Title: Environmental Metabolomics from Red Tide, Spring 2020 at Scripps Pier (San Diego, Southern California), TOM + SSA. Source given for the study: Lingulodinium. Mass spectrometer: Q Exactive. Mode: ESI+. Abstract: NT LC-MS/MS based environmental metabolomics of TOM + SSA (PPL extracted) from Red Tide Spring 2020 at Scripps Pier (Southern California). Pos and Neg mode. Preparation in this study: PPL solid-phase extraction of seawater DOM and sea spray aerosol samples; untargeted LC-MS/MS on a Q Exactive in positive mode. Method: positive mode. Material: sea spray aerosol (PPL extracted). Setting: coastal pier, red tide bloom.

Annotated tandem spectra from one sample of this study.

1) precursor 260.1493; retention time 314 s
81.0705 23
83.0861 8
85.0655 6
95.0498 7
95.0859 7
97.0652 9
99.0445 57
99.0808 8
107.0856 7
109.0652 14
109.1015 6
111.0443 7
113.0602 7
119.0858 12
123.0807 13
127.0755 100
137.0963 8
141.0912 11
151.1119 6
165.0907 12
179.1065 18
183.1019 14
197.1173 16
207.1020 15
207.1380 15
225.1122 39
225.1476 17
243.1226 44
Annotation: Composition C12H22NO5+; not identified further.
Fragment ions: 81.0705 = C6H9+; 83.0861 = C6H11+; 85.0655 = C5H9O+; 95.0498 = C6H7O+; 95.0859 = C7H11+; 97.0652 = C6H9O+; 99.0445 = C5H7O2+; 99.0808 = C6H11O+; 107.0856 = C8H11+; 109.0652 = C7H9O+; 109.1015 = C8H13+; 111.0443 = C6H7O2+; 113.0602 = C6H9O2+; 119.0858 = C9H11+; 123.0807 = C8H11O+; 127.0755 = C7H11O2+; 137.0963 = C9H13O+; 141.0912 = C8H13O2+; 151.1119 = C10H15O+; 165.0907 = C10H13O2+; 179.1065 = C11H15O2+; 183.1019 = C10H15O3+; 197.1173 = C11H17O3+; 207.1020 = C12H15O3+; 225.1122 = C12H17O4+; 243.1226 = C12H19O5+

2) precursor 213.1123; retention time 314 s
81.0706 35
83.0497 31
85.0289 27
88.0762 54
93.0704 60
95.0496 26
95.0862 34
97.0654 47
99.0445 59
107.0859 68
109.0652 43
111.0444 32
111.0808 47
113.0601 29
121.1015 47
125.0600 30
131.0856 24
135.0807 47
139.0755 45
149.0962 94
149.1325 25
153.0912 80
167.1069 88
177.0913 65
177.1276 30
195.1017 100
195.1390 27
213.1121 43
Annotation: Composition C11H17O4+; not identified further.
Fragment ions: 81.0706 = C6H9+; 83.0497 = C5H7O+; 85.0289 = C4H5O2+; 93.0704 = C7H9+; 95.0496 = C6H7O+; 95.0862 = C7H11+; 97.0654 = C6H9O+; 99.0445 = C5H7O2+; 107.0859 = C8H11+; 109.0652 = C7H9O+; 111.0444 = C6H7O2+; 111.0808 = C7H11O+; 113.0601 = C6H9O2+; 121.1015 = C9H13+; 125.0600 = C7H9O2+; 131.0856 = C10H11+; 135.0807 = C9H11O+; 139.0755 = C8H11O2+; 149.0962 = C10H13O+; 153.0912 = C9H13O2+; 167.1069 = C10H15O2+; 177.0913 = C11H13O2+; 195.1017 = C11H15O3+; 213.1121 = C11H17O4+ (precursor)

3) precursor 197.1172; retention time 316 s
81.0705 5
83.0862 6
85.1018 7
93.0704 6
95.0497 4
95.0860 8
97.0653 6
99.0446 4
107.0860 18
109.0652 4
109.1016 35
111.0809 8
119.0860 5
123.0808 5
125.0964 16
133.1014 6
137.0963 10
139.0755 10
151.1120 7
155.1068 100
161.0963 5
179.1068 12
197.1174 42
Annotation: Composition C11H17O3+; not identified further.
Fragment ions: 81.0705 = C6H9+; 83.0862 = C6H11+; 85.1018 = C6H13+; 93.0704 = C7H9+; 95.0497 = C6H7O+; 95.0860 = C7H11+; 97.0653 = C6H9O+; 99.0446 = C5H7O2+; 107.0860 = C8H11+; 109.0652 = C7H9O+; 109.1016 = C8H13+; 111.0809 = C7H11O+; 119.0860 = C9H11+; 123.0808 = C8H11O+; 125.0964 = C8H13O+; 133.1014 = C10H13+; 137.0963 = C9H13O+; 139.0755 = C8H11O2+; 151.1120 = C10H15O+; 155.1068 = C9H15O2+; 161.0963 = C11H13O+; 179.1068 = C11H15O2+; 197.1174 = C11H17O3+ (precursor)

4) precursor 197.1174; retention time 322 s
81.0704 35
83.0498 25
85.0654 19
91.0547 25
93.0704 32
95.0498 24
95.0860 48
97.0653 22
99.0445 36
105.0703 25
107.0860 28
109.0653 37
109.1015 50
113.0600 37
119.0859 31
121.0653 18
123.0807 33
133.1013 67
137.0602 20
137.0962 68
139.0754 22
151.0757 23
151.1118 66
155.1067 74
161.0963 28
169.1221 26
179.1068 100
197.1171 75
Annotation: Likely formula C11H16O3 ([M+H]+, ion C11H17O3+).
Chance of each structure for C11H16O3 [M+H]+: 26% Loliolide, CC1(C)CC(O)CC2(C)OC(=O)C=C12; 3% 2-acetyl-4,4,6-trimethylcyclohexane-1,3-dione, CC(=O)C1C(=O)C(C)CC(C)(C)C1=O; 71% none of these
Fragment ions: 81.0704 = C6H9+; 83.0498 = C5H7O+; 85.0654 = C5H9O+; 91.0547 = C7H7+; 93.0704 = C7H9+; 95.0498 = C6H7O+; 95.0860 = C7H11+; 97.0653 = C6H9O+; 99.0445 = C5H7O2+; 105.0703 = C8H9+; 107.0860 = C8H11+; 109.0653 = C7H9O+; 109.1015 = C8H13+; 113.0600 = C6H9O2+; 119.0859 = C9H11+; 121.0653 = C8H9O+; 123.0807 = C8H11O+; 133.1013 = C10H13+; 137.0602 = C8H9O2+; 137.0962 = C9H13O+; 139.0754 = C8H11O2+; 151.0757 = C9H11O2+; 151.1118 = C10H15O+; 155.1067 = C9H15O2+; 161.0963 = C11H13O+; 169.1221 = C10H17O2+; 179.1068 = C11H15O2+; 197.1171 = C11H17O3+ (precursor)

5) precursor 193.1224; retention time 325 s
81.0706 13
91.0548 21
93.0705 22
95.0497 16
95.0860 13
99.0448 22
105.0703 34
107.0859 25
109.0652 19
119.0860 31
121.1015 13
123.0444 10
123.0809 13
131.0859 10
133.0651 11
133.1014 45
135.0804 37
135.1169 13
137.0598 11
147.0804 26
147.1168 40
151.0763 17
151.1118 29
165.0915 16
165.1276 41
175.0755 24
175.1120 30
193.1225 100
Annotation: Composition C12H17O2+; not identified further.
Fragment ions: 81.0706 = C6H9+; 91.0548 = C7H7+; 93.0705 = C7H9+; 95.0497 = C6H7O+; 95.0860 = C7H11+; 99.0448 = C5H7O2+; 105.0703 = C8H9+; 107.0859 = C8H11+; 109.0652 = C7H9O+; 119.0860 = C9H11+; 121.1015 = C9H13+; 123.0444 = C7H7O2+; 123.0809 = C8H11O+; 131.0859 = C10H11+; 133.0651 = C9H9O+; 133.1014 = C10H13+; 135.0804 = C9H11O+; 135.1169 = C10H15+; 137.0598 = C8H9O2+; 147.0804 = C10H11O+; 147.1168 = C11H15+; 151.0763 = C9H11O2+; 151.1118 = C10H15O+; 165.0915 = C10H13O2+; 165.1276 = C11H17O+; 175.1120 = C12H15O+; 193.1225 = C12H17O2+ (precursor)

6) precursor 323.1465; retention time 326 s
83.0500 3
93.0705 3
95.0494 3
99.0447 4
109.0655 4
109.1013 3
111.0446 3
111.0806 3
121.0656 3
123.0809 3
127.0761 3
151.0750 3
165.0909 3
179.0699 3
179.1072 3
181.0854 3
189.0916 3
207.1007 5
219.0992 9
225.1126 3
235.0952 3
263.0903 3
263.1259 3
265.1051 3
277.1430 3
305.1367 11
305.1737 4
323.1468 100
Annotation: Composition C15H24NaO6+; not identified further.
Fragment ions: 83.0500 = C5H7O+; 93.0705 = C7H9+; 95.0494 = C6H7O+; 99.0447 = C5H7O2+; 109.0655 = C7H9O+; 109.1013 = C8H13+; 111.0446 = C6H7O2+; 111.0806 = C7H11O+; 121.0656 = C8H9O+; 123.0809 = C8H11O+; 127.0761 = C7H11O2+; 151.0750 = C9H11O2+; 165.0909 = C10H13O2+; 179.0699 = C10H11O3+; 179.1072 = C11H15O2+; 189.0916 = C12H13O2+; 207.1007 = C10H16NaO3+; 219.0992 = C11H16NaO3+; 225.1126 = C12H17O4+; 235.0952 = C11H16NaO4+; 263.0903 = C12H16NaO5+; 263.1259 = C13H20NaO4+; 265.1051 = C12H18NaO5+; 277.1430 = C14H22NaO4+; 305.1367 = C15H22NaO5+; 323.1468 = C15H24NaO6+ (precursor)

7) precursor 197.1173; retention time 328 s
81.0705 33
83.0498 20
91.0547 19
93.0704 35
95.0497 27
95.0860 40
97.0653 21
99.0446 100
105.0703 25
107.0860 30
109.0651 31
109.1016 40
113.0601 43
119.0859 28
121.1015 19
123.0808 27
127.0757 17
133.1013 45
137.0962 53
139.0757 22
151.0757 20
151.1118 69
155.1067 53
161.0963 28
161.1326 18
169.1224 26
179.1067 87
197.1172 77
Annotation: Likely formula C11H16O3 ([M+H]+, ion C11H17O3+).
Chance of each structure for C11H16O3 [M+H]+: 10% Loliolide, CC1(C)CC(O)CC2(C)OC(=O)C=C12; 90% none of these
Fragment ions: 81.0705 = C6H9+; 83.0498 = C5H7O+; 91.0547 = C7H7+; 93.0704 = C7H9+; 95.0497 = C6H7O+; 95.0860 = C7H11+; 97.0653 = C6H9O+; 99.0446 = C5H7O2+; 105.0703 = C8H9+; 107.0860 = C8H11+; 109.0651 = C7H9O+; 109.1016 = C8H13+; 113.0601 = C6H9O2+; 119.0859 = C9H11+; 121.1015 = C9H13+; 123.0808 = C8H11O+; 127.0757 = C7H11O2+; 133.1013 = C10H13+; 137.0962 = C9H13O+; 139.0757 = C8H11O2+; 151.0757 = C9H11O2+; 151.1118 = C10H15O+; 155.1067 = C9H15O2+; 161.0963 = C11H13O+; 169.1224 = C10H17O2+; 179.1067 = C11H15O2+; 197.1172 = C11H17O3+ (precursor)

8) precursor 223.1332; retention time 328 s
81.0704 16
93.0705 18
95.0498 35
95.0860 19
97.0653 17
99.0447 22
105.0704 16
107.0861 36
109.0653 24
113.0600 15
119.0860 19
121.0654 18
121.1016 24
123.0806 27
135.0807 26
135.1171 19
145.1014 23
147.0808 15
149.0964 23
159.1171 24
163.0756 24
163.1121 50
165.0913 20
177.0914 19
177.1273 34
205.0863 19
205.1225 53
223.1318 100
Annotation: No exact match. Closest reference: Dihydroartemisinin, CC1CCC2C(C)C(O)OC3OC4(C)CCC1C32OO4 ([M+H-2H2O]+ 249.1485), shifted by -26.0157 (-C2H2). That gives C13H19O3+. The formula is firmer than the structure.
Fragment ions: 81.0704 = C6H9+; 93.0705 = C7H9+; 95.0498 = C6H7O+; 95.0860 = C7H11+; 97.0653 = C6H9O+; 99.0447 = C5H7O2+; 105.0704 = C8H9+; 107.0861 = C8H11+; 109.0653 = C7H9O+; 119.0860 = C9H11+; 121.0654 = C8H9O+; 121.1016 = C9H13+; 123.0806 = C8H11O+; 135.0807 = C9H11O+; 135.1171 = C10H15+; 145.1014 = C11H13+; 147.0808 = C10H11O+; 149.0964 = C10H13O+; 159.1171 = C12H15+; 163.1121 = C11H15O+; 165.0913 = C10H13O2+; 177.1273 = C12H17O+; 205.1225 = C13H17O2+; 223.1318 = C13H19O3+ (precursor)

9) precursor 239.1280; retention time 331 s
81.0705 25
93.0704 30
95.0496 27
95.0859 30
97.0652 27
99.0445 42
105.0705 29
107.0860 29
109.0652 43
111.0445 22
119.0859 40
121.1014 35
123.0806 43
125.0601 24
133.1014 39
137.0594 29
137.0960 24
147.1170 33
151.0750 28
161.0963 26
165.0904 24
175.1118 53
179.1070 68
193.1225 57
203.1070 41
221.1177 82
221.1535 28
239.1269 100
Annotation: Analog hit: artemisinin | CC1CCC2C(C)C(=O)OC3OC4(C)CCC1C32OO4 | [M+H-H2O]+ | delta -26.0157 | -C2H2. Ion formula C13H19O4+. The link is tentative.
Fragment ions: 81.0705 = C6H9+; 93.0704 = C7H9+; 95.0496 = C6H7O+; 95.0859 = C7H11+; 97.0652 = C6H9O+; 99.0445 = C5H7O2+; 105.0705 = C8H9+; 107.0860 = C8H11+; 109.0652 = C7H9O+; 119.0859 = C9H11+; 121.1014 = C9H13+; 123.0806 = C8H11O+; 125.0601 = C7H9O2+; 133.1014 = C10H13+; 137.0960 = C9H13O+; 147.1170 = C11H15+; 151.0750 = C9H11O2+; 161.0963 = C11H13O+; 175.1118 = C12H15O+; 179.1070 = C11H15O2+; 193.1225 = C12H17O2+; 203.1070 = C13H15O2+; 221.1177 = C13H17O3+; 239.1269 = C13H19O4+ (precursor)

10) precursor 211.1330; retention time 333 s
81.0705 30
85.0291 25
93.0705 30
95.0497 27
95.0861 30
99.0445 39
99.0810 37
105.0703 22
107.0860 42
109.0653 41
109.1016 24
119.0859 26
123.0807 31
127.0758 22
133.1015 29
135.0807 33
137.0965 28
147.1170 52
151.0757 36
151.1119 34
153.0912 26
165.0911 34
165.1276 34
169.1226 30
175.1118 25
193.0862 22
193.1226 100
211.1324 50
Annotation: Likely formula C12H18O3 ([M+H]+, ion C12H19O3+).
Fragment ions: 81.0705 = C6H9+; 85.0291 = C4H5O2+; 93.0705 = C7H9+; 95.0497 = C6H7O+; 95.0861 = C7H11+; 99.0445 = C5H7O2+; 99.0810 = C6H11O+; 105.0703 = C8H9+; 107.0860 = C8H11+; 109.0653 = C7H9O+; 109.1016 = C8H13+; 119.0859 = C9H11+; 123.0807 = C8H11O+; 127.0758 = C7H11O2+; 133.1015 = C10H13+; 135.0807 = C9H11O+; 137.0965 = C9H13O+; 147.1170 = C11H15+; 151.0757 = C9H11O2+; 151.1119 = C10H15O+; 153.0912 = C9H13O2+; 165.0911 = C10H13O2+; 165.1276 = C11H17O+; 169.1226 = C10H17O2+; 175.1118 = C12H15O+; 193.1226 = C12H17O2+; 211.1324 = C12H19O3+ (precursor)

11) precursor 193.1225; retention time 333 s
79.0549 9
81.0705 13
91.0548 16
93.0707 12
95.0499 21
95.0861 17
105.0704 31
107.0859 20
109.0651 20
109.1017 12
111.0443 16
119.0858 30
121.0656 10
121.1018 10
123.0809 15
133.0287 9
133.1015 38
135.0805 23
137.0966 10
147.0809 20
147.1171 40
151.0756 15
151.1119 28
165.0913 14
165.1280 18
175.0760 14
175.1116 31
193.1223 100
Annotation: Composition C12H17O2+; not identified further.
Fragment ions: 79.0549 = C6H7+; 81.0705 = C6H9+; 91.0548 = C7H7+; 93.0707 = C7H9+; 95.0499 = C6H7O+; 95.0861 = C7H11+; 105.0704 = C8H9+; 107.0859 = C8H11+; 109.0651 = C7H9O+; 109.1017 = C8H13+; 111.0443 = C6H7O2+; 119.0858 = C9H11+; 121.0656 = C8H9O+; 121.1018 = C9H13+; 123.0809 = C8H11O+; 133.1015 = C10H13+; 135.0805 = C9H11O+; 137.0966 = C9H13O+; 147.0809 = C10H11O+; 147.1171 = C11H15+; 151.0756 = C9H11O2+; 151.1119 = C10H15O+; 165.0913 = C10H13O2+; 165.1280 = C11H17O+; 175.1116 = C12H15O+; 193.1223 = C12H17O2+ (precursor)

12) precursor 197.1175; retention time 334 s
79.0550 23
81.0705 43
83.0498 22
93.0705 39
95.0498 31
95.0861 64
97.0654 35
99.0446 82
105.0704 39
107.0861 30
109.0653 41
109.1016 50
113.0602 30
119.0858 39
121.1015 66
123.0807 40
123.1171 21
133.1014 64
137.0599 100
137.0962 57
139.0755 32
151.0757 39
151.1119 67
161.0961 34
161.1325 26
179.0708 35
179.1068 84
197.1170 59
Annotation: Likely formula C11H16O3 ([M+H]+, ion C11H17O3+).
Chance of each structure for C11H16O3 [M+H]+: 30% Loliolide, CC1(C)CC(O)CC2(C)OC(=O)C=C12; 70% none of these
Fragment ions: 79.0550 = C6H7+; 81.0705 = C6H9+; 83.0498 = C5H7O+; 93.0705 = C7H9+; 95.0498 = C6H7O+; 95.0861 = C7H11+; 97.0654 = C6H9O+; 99.0446 = C5H7O2+; 105.0704 = C8H9+; 107.0861 = C8H11+; 109.0653 = C7H9O+; 109.1016 = C8H13+; 113.0602 = C6H9O2+; 119.0858 = C9H11+; 121.1015 = C9H13+; 123.0807 = C8H11O+; 123.1171 = C9H15+; 133.1014 = C10H13+; 137.0599 = C8H9O2+; 137.0962 = C9H13O+; 139.0755 = C8H11O2+; 151.0757 = C9H11O2+; 151.1119 = C10H15O+; 161.0961 = C11H13O+; 179.1068 = C11H15O2+; 197.1170 = C11H17O3+ (precursor)

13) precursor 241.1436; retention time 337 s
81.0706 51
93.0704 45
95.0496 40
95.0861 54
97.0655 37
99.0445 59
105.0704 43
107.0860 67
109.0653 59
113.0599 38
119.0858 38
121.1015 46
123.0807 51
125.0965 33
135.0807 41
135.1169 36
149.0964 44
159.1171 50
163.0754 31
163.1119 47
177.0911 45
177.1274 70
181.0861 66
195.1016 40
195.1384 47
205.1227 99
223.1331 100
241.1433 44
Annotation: Likely formula C13H20O4 ([M+H]+, ion C13H21O4+).
Fragment ions: 81.0706 = C6H9+; 93.0704 = C7H9+; 95.0496 = C6H7O+; 95.0861 = C7H11+; 97.0655 = C6H9O+; 99.0445 = C5H7O2+; 105.0704 = C8H9+; 107.0860 = C8H11+; 109.0653 = C7H9O+; 113.0599 = C6H9O2+; 119.0858 = C9H11+; 121.1015 = C9H13+; 123.0807 = C8H11O+; 125.0965 = C8H13O+; 135.0807 = C9H11O+; 135.1169 = C10H15+; 149.0964 = C10H13O+; 159.1171 = C12H15+; 163.0754 = C10H11O2+; 163.1119 = C11H15O+; 177.0911 = C11H13O2+; 177.1274 = C12H17O+; 181.0861 = C10H13O3+; 195.1016 = C11H15O3+; 195.1384 = C12H19O2+; 205.1227 = C13H17O2+; 223.1331 = C13H19O3+; 241.1433 = C13H21O4+ (precursor)

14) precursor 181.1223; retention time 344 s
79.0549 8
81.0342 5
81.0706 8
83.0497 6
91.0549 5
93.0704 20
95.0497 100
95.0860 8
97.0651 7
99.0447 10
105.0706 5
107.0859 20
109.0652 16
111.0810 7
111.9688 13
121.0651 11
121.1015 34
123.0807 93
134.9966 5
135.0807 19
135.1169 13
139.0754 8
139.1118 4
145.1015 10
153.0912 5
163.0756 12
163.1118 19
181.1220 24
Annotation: Composition C11H17O2+; not identified further.
Fragment ions: 79.0549 = C6H7+; 81.0342 = C5H5O+; 81.0706 = C6H9+; 83.0497 = C5H7O+; 91.0549 = C7H7+; 93.0704 = C7H9+; 95.0497 = C6H7O+; 95.0860 = C7H11+; 97.0651 = C6H9O+; 99.0447 = C5H7O2+; 105.0706 = C8H9+; 107.0859 = C8H11+; 109.0652 = C7H9O+; 111.0810 = C7H11O+; 121.0651 = C8H9O+; 121.1015 = C9H13+; 123.0807 = C8H11O+; 135.0807 = C9H11O+; 135.1169 = C10H15+; 139.0754 = C8H11O2+; 139.1118 = C9H15O+; 145.1015 = C11H13+; 153.0912 = C9H13O2+; 163.1118 = C11H15O+; 181.1220 = C11H17O2+ (precursor)

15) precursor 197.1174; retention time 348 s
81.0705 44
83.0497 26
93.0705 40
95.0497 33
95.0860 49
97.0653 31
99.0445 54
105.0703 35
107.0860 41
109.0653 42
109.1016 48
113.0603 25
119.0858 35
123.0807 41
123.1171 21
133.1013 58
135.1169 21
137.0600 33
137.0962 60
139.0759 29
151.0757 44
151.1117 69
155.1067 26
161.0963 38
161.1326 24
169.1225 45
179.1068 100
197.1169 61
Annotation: Composition C11H17O3+; not identified further.
Chance of each structure for C11H16O3 [M+H]+: 23% Loliolide, CC1(C)CC(O)CC2(C)OC(=O)C=C12; 77% none of these
Fragment ions: 81.0705 = C6H9+; 83.0497 = C5H7O+; 93.0705 = C7H9+; 95.0497 = C6H7O+; 95.0860 = C7H11+; 97.0653 = C6H9O+; 99.0445 = C5H7O2+; 105.0703 = C8H9+; 107.0860 = C8H11+; 109.0653 = C7H9O+; 109.1016 = C8H13+; 113.0603 = C6H9O2+; 119.0858 = C9H11+; 123.0807 = C8H11O+; 123.1171 = C9H15+; 133.1013 = C10H13+; 135.1169 = C10H15+; 137.0600 = C8H9O2+; 137.0962 = C9H13O+; 139.0759 = C8H11O2+; 151.0757 = C9H11O2+; 151.1117 = C10H15O+; 155.1067 = C9H15O2+; 161.0963 = C11H13O+; 169.1225 = C10H17O2+; 179.1068 = C11H15O2+; 197.1169 = C11H17O3+ (precursor)

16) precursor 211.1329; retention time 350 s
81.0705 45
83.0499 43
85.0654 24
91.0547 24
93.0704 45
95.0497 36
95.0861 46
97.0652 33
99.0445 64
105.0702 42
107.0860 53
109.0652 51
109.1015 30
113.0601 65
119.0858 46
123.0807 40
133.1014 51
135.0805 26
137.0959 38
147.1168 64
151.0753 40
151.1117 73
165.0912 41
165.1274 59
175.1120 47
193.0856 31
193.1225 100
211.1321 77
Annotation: Likely formula C12H18O3 ([M+H]+, ion C12H19O3+).
Fragment ions: 81.0705 = C6H9+; 83.0499 = C5H7O+; 85.0654 = C5H9O+; 91.0547 = C7H7+; 93.0704 = C7H9+; 95.0497 = C6H7O+; 95.0861 = C7H11+; 97.0652 = C6H9O+; 99.0445 = C5H7O2+; 105.0702 = C8H9+; 107.0860 = C8H11+; 109.0652 = C7H9O+; 109.1015 = C8H13+; 113.0601 = C6H9O2+; 119.0858 = C9H11+; 123.0807 = C8H11O+; 133.1014 = C10H13+; 135.0805 = C9H11O+; 137.0959 = C9H13O+; 147.1168 = C11H15+; 151.0753 = C9H11O2+; 151.1117 = C10H15O+; 165.0912 = C10H13O2+; 165.1274 = C11H17O+; 175.1120 = C12H15O+; 193.1225 = C12H17O2+; 211.1321 = C12H19O3+ (precursor)

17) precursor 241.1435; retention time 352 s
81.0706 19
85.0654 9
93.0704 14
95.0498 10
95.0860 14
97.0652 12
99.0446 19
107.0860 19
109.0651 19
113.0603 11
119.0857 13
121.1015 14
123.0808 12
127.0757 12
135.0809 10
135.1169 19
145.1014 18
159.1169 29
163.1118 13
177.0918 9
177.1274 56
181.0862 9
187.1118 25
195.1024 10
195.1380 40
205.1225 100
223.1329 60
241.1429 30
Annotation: Composition C13H21O4+; not identified further.
Fragment ions: 81.0706 = C6H9+; 85.0654 = C5H9O+; 93.0704 = C7H9+; 95.0498 = C6H7O+; 95.0860 = C7H11+; 97.0652 = C6H9O+; 99.0446 = C5H7O2+; 107.0860 = C8H11+; 109.0651 = C7H9O+; 113.0603 = C6H9O2+; 119.0857 = C9H11+; 121.1015 = C9H13+; 123.0808 = C8H11O+; 127.0757 = C7H11O2+; 135.0809 = C9H11O+; 135.1169 = C10H15+; 145.1014 = C11H13+; 159.1169 = C12H15+; 163.1118 = C11H15O+; 177.0918 = C11H13O2+; 177.1274 = C12H17O+; 181.0862 = C10H13O3+; 187.1118 = C13H15O+; 195.1024 = C11H15O3+; 195.1380 = C12H19O2+; 205.1225 = C13H17O2+; 223.1329 = C13H19O3+; 241.1429 = C13H21O4+ (precursor)

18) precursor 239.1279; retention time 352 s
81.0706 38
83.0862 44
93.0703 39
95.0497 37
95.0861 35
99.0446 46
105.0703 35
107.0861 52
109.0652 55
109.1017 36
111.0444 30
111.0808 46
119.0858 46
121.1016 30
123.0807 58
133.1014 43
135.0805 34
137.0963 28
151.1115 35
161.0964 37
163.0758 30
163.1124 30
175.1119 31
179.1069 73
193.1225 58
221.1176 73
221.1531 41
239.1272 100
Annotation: Composition C13H19O4+; not identified further.
Fragment ions: 81.0706 = C6H9+; 83.0862 = C6H11+; 93.0703 = C7H9+; 95.0497 = C6H7O+; 95.0861 = C7H11+; 99.0446 = C5H7O2+; 105.0703 = C8H9+; 107.0861 = C8H11+; 109.0652 = C7H9O+; 109.1017 = C8H13+; 111.0444 = C6H7O2+; 111.0808 = C7H11O+; 119.0858 = C9H11+; 121.1016 = C9H13+; 123.0807 = C8H11O+; 133.1014 = C10H13+; 135.0805 = C9H11O+; 137.0963 = C9H13O+; 151.1115 = C10H15O+; 161.0964 = C11H13O+; 163.0758 = C10H11O2+; 163.1124 = C11H15O+; 175.1119 = C12H15O+; 179.1069 = C11H15O2+; 193.1225 = C12H17O2+; 221.1176 = C13H17O3+; 239.1272 = C13H19O4+ (precursor)

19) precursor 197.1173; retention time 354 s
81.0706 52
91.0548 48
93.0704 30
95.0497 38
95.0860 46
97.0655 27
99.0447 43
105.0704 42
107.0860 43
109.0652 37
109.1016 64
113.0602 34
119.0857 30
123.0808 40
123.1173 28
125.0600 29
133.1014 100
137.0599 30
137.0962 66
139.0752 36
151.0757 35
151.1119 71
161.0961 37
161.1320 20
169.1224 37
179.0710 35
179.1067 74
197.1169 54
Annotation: Composition C11H17O3+; not identified further.
Fragment ions: 81.0706 = C6H9+; 91.0548 = C7H7+; 93.0704 = C7H9+; 95.0497 = C6H7O+; 95.0860 = C7H11+; 97.0655 = C6H9O+; 99.0447 = C5H7O2+; 105.0704 = C8H9+; 107.0860 = C8H11+; 109.0652 = C7H9O+; 109.1016 = C8H13+; 113.0602 = C6H9O2+; 119.0857 = C9H11+; 123.0808 = C8H11O+; 123.1173 = C9H15+; 125.0600 = C7H9O2+; 133.1014 = C10H13+; 137.0599 = C8H9O2+; 137.0962 = C9H13O+; 139.0752 = C8H11O2+; 151.0757 = C9H11O2+; 151.1119 = C10H15O+; 161.0961 = C11H13O+; 169.1224 = C10H17O2+; 179.1067 = C11H15O2+; 197.1169 = C11H17O3+ (precursor)

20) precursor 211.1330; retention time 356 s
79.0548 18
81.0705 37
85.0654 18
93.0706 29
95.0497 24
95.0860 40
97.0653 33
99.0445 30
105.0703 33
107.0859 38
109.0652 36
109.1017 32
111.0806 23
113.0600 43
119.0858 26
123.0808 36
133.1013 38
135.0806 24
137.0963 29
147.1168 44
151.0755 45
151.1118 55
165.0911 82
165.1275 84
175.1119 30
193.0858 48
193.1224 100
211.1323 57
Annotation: Likely formula C12H18O3 ([M+H]+, ion C12H19O3+).
Fragment ions: 79.0548 = C6H7+; 81.0705 = C6H9+; 85.0654 = C5H9O+; 93.0706 = C7H9+; 95.0497 = C6H7O+; 95.0860 = C7H11+; 97.0653 = C6H9O+; 99.0445 = C5H7O2+; 105.0703 = C8H9+; 107.0859 = C8H11+; 109.0652 = C7H9O+; 109.1017 = C8H13+; 111.0806 = C7H11O+; 113.0600 = C6H9O2+; 119.0858 = C9H11+; 123.0808 = C8H11O+; 133.1013 = C10H13+; 135.0806 = C9H11O+; 137.0963 = C9H13O+; 147.1168 = C11H15+; 151.0755 = C9H11O2+; 151.1118 = C10H15O+; 165.0911 = C10H13O2+; 165.1275 = C11H17O+; 175.1119 = C12H15O+; 193.1224 = C12H17O2+; 211.1323 = C12H19O3+ (precursor)

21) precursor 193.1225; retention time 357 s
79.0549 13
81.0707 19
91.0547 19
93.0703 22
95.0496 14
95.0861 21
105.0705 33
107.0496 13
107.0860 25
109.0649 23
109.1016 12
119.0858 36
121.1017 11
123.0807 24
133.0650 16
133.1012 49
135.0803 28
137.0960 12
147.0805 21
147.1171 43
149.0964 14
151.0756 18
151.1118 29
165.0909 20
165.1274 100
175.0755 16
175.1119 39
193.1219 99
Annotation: Composition C12H17O2+; not identified further.
Fragment ions: 79.0549 = C6H7+; 81.0707 = C6H9+; 91.0547 = C7H7+; 93.0703 = C7H9+; 95.0496 = C6H7O+; 95.0861 = C7H11+; 105.0705 = C8H9+; 107.0496 = C7H7O+; 107.0860 = C8H11+; 109.0649 = C7H9O+; 109.1016 = C8H13+; 119.0858 = C9H11+; 121.1017 = C9H13+; 123.0807 = C8H11O+; 133.0650 = C9H9O+; 133.1012 = C10H13+; 135.0803 = C9H11O+; 137.0960 = C9H13O+; 147.0805 = C10H11O+; 147.1171 = C11H15+; 149.0964 = C10H13O+; 151.0756 = C9H11O2+; 151.1118 = C10H15O+; 165.0909 = C10H13O2+; 165.1274 = C11H17O+; 175.1119 = C12H15O+; 193.1219 = C12H17O2+ (precursor)

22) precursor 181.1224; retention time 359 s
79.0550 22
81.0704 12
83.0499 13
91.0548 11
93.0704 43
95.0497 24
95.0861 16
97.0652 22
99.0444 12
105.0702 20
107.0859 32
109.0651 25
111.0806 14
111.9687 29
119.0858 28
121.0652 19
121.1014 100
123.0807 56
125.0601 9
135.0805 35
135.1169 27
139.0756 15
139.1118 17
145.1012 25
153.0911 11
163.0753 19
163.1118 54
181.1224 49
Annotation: Composition C11H17O2+; not identified further.
Fragment ions: 79.0550 = C6H7+; 81.0704 = C6H9+; 83.0499 = C5H7O+; 91.0548 = C7H7+; 93.0704 = C7H9+; 95.0497 = C6H7O+; 95.0861 = C7H11+; 97.0652 = C6H9O+; 99.0444 = C5H7O2+; 105.0702 = C8H9+; 107.0859 = C8H11+; 109.0651 = C7H9O+; 111.0806 = C7H11O+; 119.0858 = C9H11+; 121.0652 = C8H9O+; 121.1014 = C9H13+; 123.0807 = C8H11O+; 125.0601 = C7H9O2+; 135.0805 = C9H11O+; 135.1169 = C10H15+; 139.0756 = C8H11O2+; 139.1118 = C9H15O+; 145.1012 = C11H13+; 153.0911 = C9H13O2+; 163.1118 = C11H15O+; 181.1224 = C11H17O2+ (precursor)
